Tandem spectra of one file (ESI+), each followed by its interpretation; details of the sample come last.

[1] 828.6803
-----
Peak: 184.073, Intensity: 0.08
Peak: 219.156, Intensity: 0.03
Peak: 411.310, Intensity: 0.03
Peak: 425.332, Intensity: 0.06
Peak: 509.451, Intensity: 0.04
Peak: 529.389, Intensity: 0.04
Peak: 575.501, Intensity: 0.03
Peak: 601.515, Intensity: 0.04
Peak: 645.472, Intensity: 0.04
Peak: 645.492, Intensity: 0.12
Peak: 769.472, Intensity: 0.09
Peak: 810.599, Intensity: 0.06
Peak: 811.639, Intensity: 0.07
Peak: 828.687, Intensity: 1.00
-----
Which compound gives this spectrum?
[M+H]+ of PC O-40:2, C48H94NO7P (rule-based lipid annotation). RT 561 s.
Fragment ions: 828.687 C48H95NO7P+ (precursor); 575.501 C37H67O4+; 184.073 C5H15NO4P+

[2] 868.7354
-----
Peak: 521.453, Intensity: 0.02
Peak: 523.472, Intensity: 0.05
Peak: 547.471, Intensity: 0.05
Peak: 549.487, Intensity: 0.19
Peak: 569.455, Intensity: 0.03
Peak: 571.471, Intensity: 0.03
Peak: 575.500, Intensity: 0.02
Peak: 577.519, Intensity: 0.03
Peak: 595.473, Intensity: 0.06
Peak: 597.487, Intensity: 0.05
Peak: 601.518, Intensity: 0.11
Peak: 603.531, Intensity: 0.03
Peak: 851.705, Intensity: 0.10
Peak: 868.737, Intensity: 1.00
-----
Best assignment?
The ion is C55H98NO6+. Likely class: Glycerolipids. (p = 0.99). RT 597 s.
Fragment ions: 868.737 C55H98NO6+ (precursor); 601.518 C39H69O4+; 597.487 C39H65O4+; 595.473 C39H63O4+; 577.519 C37H69O4+; 571.471 C37H63O4+; 569.455 C37H61O4+; 549.487 C35H65O4+; 547.471 C35H63O4+; 523.472 C33H63O4+

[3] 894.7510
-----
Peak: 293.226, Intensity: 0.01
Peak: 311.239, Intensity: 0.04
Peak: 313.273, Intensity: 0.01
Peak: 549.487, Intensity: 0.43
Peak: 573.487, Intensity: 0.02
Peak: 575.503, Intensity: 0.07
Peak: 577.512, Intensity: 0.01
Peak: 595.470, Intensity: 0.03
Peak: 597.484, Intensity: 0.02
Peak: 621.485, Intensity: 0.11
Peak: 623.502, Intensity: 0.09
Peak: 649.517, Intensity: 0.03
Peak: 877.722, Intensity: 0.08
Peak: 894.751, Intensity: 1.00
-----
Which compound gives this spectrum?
[M+NH4]+ of TG 54:7, C57H96O6 (rule-based lipid annotation). RT 603 s.
Fragment ions: 894.751 C57H100NO6+ (precursor); 649.517 C43H69O4+; 623.502 C41H67O4+; 621.485 C41H65O4+; 595.470 C39H63O4+; 575.503 C37H67O4+; 573.487 C37H65O4+; 549.487 C35H65O4+; 311.239 C22H31O+

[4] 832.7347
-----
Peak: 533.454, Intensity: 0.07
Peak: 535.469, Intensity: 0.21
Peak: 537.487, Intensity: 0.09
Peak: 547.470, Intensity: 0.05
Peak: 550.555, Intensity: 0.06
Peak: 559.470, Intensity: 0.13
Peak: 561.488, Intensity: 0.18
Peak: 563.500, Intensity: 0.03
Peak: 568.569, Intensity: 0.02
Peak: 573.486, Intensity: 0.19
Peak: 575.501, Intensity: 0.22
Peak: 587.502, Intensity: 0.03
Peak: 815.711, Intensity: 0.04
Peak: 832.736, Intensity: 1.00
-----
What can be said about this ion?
The ion is C52H98NO6+. Likely class: Glycerolipids. (p = 1.00). RT 604 s.
Fragment ions: 832.736 C52H98NO6+ (precursor); 815.711 C52H95O6+ loss of NH3; 587.502 C38H67O4+; 575.501 C37H67O4+; 573.486 C37H65O4+; 568.569 C36H74NO3+; 561.488 C36H65O4+; 559.470 C36H63O4+; 550.555 C36H72NO2+; 547.470 C35H63O4+; 537.487 C34H65O4+

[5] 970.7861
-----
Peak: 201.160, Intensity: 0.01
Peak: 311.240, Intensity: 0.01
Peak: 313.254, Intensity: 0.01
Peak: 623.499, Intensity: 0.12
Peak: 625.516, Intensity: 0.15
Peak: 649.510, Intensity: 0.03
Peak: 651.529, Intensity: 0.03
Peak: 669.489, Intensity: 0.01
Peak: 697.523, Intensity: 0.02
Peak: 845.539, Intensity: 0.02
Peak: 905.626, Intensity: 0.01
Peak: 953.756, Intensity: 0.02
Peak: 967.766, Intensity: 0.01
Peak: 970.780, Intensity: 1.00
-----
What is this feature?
Precursor ion composition C63H104NO6+; no structure assigned. RT 608 s.
Fragment ions: 970.780 C63H104NO6+ (precursor); 953.756 C63H101O6+ loss of NH3; 697.523 C47H69O4+; 669.489 C45H65O4+; 649.510 C42H67NO4+•; 313.254 C22H33O+

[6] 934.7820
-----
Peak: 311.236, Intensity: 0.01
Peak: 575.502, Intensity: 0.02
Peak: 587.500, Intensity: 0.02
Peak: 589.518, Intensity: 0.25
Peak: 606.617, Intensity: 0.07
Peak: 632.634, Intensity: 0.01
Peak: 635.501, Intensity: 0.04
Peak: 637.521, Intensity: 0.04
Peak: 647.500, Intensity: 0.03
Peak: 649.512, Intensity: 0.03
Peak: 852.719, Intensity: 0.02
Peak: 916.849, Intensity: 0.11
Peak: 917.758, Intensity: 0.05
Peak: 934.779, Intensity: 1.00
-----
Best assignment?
Level 4: C60H104NO6+. RT 611 s.
Fragment ions: 934.779 C60H104NO6+ (precursor); 917.758 C60H101O6+ loss of NH3; 637.521 C42H69O4+; 635.501 C42H67O4+; 632.634 C42H82NO2+; 606.617 C40H80NO2+; 589.518 C38H69O4+; 575.502 C37H67O4+; 311.236 C22H31O+

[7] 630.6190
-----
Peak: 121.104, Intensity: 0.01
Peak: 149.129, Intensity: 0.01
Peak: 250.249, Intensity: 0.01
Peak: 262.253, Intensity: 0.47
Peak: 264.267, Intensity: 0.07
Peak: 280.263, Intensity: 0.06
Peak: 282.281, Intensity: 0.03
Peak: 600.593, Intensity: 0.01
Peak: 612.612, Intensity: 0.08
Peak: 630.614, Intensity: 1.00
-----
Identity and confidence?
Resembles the [M+H]+ spectrum of Cer 42:3;O2 (m/z 646.6133); the precursor differs by -O. (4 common, 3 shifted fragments) Formula C42H79NO2, [M+H]+. Probably one oxygen fewer (a deoxy form); the site is not known. Treat the relationship as a lead only. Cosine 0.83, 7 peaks. RT 632 s.
Fragment ions: 630.614 C42H80NO2+ (precursor); 612.612 C42H78NO+ loss of H2O; 280.263 C18H34NO+; 264.267 C18H34N+; 262.253 C18H32N+

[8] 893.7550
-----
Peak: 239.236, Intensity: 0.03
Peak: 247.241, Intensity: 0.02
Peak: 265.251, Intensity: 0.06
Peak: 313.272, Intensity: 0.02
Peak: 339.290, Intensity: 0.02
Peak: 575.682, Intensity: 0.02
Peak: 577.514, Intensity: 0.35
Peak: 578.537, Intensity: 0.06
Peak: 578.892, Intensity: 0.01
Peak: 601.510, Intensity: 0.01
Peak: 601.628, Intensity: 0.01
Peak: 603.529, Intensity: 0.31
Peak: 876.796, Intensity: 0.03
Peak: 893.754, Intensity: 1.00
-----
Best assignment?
Ion formula probably C56H102NaO6+. RT 633 s.
Fragment ions: 893.754 C56H102NaO6+ (precursor); 577.514 C35H70NaO4+; 339.290 C21H39O3+; 265.251 C16H34NaO+

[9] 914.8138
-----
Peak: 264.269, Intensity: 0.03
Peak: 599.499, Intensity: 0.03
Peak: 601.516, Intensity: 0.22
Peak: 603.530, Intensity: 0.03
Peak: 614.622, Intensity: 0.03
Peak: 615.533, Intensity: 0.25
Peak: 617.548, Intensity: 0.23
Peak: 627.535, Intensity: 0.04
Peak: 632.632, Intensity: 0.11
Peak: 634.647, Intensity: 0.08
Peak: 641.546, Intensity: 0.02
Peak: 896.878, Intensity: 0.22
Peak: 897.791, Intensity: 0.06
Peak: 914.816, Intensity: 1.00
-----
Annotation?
The ion is C58H108NO6+. Likely class: Glycerolipids. (p = 0.99). RT 635 s.
Fragment ions: 914.816 C58H108NO6+ (precursor); 897.791 C58H105O6+ loss of NH3; 634.647 C42H84NO2+; 632.632 C42H82NO2+; 627.535 C41H71O4+; 617.548 C40H73O4+; 615.533 C40H71O4+; 614.622 C42H80NO+; 601.516 C39H69O4+; 264.269 C18H34N+

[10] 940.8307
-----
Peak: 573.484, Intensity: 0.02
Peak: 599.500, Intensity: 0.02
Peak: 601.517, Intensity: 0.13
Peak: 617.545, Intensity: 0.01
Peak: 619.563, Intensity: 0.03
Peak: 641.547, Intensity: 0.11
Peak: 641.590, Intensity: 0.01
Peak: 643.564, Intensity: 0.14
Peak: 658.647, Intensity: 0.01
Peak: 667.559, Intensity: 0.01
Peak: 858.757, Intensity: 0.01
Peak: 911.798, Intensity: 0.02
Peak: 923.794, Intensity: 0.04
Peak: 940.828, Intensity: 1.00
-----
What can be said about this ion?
The ion is C60H110NO6+. Likely class: Glycerolipids. (p = 0.96). RT 646 s.
Fragment ions: 940.828 C60H110NO6+ (precursor); 911.798 C58H105NO6+•; 858.757 C54H100NO6+ loss of C6H10; 658.647 C44H84NO2+; 643.564 C42H75O4+; 641.590 C43H77O3+; 601.517 C39H69O4+

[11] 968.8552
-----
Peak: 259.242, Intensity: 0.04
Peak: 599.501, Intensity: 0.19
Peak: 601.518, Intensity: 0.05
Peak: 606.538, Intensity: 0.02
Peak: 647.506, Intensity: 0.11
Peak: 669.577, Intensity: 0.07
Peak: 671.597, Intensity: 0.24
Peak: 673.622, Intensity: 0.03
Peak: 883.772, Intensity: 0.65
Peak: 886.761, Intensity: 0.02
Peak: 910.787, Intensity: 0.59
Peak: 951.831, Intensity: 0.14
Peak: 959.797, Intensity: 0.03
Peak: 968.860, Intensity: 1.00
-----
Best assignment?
The ion is C62H114NO6+. Likely class: Glycerolipids. (p = 0.95). RT 648 s.
Fragment ions: 968.860 C62H114NO6+ (precursor); 910.787 C58H104NO6+ loss of C4H10; 883.772 C57H103O6+ loss of C5H11N; 671.597 C44H79O4+; 601.518 C39H69O4+; 599.501 C39H67O4+; 259.242 C19H31+

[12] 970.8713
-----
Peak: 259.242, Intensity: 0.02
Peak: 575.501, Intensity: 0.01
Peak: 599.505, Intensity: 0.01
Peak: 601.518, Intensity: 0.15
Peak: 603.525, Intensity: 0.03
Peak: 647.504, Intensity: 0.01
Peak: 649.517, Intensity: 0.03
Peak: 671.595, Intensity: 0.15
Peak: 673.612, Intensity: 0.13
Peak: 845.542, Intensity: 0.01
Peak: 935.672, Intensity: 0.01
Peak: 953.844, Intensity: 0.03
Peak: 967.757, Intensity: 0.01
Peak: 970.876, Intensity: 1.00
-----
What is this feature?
C62H116NO6+; most likely C62H112O6 as [M+NH4]+. No structure assigned. Likely class: Glycerolipids. (p = 0.97). RT 656 s.
Fragment ions: 970.876 C62H116NO6+ (precursor); 673.612 C44H81O4+; 671.595 C44H79O4+; 601.518 C39H69O4+; 599.505 C39H67O4+; 575.501 C37H67O4+; 259.242 C19H31+

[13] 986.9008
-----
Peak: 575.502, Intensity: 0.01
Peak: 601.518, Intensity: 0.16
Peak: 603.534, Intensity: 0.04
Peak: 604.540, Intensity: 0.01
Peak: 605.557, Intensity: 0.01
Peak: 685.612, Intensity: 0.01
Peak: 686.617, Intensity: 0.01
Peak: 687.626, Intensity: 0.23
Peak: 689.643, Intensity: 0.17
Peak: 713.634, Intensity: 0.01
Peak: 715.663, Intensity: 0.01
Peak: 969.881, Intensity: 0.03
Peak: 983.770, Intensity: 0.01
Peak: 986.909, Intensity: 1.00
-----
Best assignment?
Ion formula probably C63H120NO6+. RT 680 s.
Fragment ions: 986.909 C63H120NO6+ (precursor); 969.881 C63H117O6+ loss of NH3; 715.663 C47H87O4+; 689.643 C45H85O4+; 687.626 C45H83O4+; 685.612 C45H81O4+; 603.534 C39H71O4+; 601.518 C39H69O4+; 575.502 C37H67O4+

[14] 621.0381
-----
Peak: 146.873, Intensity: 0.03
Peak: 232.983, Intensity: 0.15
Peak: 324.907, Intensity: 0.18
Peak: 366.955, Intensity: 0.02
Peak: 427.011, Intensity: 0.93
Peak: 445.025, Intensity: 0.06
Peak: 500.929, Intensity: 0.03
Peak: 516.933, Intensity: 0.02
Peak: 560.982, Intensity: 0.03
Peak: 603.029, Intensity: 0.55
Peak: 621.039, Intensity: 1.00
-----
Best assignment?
Formula only (level 4): ion C17H21BrF3N6O11+; adduct uncertain. RT 772 s.
Fragment ions: 621.039 C17H21BrF3N6O11+ (precursor); 603.029 C17H19BrF3N6O10+ loss of H2O

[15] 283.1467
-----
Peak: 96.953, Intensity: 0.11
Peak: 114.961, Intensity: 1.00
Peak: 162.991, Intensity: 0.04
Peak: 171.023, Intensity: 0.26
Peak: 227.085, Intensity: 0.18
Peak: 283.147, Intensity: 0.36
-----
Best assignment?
C12H28O3PS+; most likely C12H27O3PS as [M+H]+. No structure assigned. (p = 0.95). RT 833 s.
Fragment ions: 283.147 C12H28O3PS+ (precursor); 227.085 C8H20O3PS+ loss of C4H8; 114.961 H4O3PS+ loss of C12H24
Ranked candidates for C12H27O3PS [M+H]+: 12% CCCCOP(=S)(OCCCC)OCCCC; 10% 1-[butoxy(butylsulfanyl)phosphoryl]oxybutane, CCCCOP(=O)(OCCCC)SCCCC; 5% CC(C)COP(=O)(OCC(C)C)SCC(C)C; 73% something else

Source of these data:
Organism or sample type: Homo sapiens
Material: plasma
Method: QTOF positive mode
Dataset: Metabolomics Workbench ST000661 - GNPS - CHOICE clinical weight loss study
